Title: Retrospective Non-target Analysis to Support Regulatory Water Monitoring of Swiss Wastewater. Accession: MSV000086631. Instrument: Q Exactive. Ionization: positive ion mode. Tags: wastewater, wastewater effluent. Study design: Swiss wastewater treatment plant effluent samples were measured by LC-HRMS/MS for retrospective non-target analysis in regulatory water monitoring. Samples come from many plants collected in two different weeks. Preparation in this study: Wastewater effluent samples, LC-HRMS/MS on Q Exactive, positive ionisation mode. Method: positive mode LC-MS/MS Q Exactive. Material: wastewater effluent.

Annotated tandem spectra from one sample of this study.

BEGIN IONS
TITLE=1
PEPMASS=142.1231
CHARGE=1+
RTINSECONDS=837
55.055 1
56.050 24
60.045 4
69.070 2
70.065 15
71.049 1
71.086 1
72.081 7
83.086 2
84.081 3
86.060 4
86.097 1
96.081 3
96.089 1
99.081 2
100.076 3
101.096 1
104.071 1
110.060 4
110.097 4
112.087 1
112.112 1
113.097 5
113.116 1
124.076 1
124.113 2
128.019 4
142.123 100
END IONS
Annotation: Ion formula C8H16NO+; adduct and structure open.
Annotated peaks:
142.123: precursor
124.113: C8H14N+
113.097: C7H13O+
112.112: C7H14N+
110.097: C7H12N+
100.076: C5H10NO+
99.081: C6H11O+
96.081: C6H10N+
86.097: C5H12N+
86.060: C4H8NO+
84.081: C5H10N+
83.086: C6H11+
72.081: C4H10N+
71.086: C5H11+
70.065: C4H8N+
69.070: C5H9+
60.045: C2H6NO+
56.050: C3H6N+
55.055: C4H7+

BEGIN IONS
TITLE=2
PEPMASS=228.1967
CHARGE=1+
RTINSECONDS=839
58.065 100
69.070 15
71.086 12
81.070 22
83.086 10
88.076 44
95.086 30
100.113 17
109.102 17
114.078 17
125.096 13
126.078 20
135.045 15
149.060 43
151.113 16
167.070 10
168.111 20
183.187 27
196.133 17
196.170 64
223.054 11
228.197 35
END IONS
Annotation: Ion formula C13H26NO2+; adduct and structure open.
Annotated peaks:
228.197: precursor
196.170: C12H22NO+
151.113: C10H15O+
125.096: C8H13O+
109.102: C8H13+
100.113: C6H14N+
95.086: C7H11+
88.076: C4H10NO+
83.086: C6H11+
81.070: C6H9+
71.086: C5H11+
69.070: C5H9+
58.065: C3H8N+

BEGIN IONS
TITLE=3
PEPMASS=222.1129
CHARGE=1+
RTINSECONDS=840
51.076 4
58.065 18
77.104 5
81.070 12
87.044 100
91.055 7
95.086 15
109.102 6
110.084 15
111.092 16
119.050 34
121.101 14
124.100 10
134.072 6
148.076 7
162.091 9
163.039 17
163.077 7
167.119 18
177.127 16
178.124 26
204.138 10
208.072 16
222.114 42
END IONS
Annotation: Ion formula C12H16NO3+; adduct and structure open.
Annotated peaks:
222.114: precursor
178.124: C11H16NO+
163.077: C10H11O2+
163.039: C9H7O3+
162.091: C10H12NO+
148.076: C9H10NO+
121.101: C9H13+
119.050: C8H7O+
109.102: C8H13+
95.086: C7H11+
91.055: C7H7+
87.044: C4H7O2+
81.070: C6H9+
58.065: C3H8N+
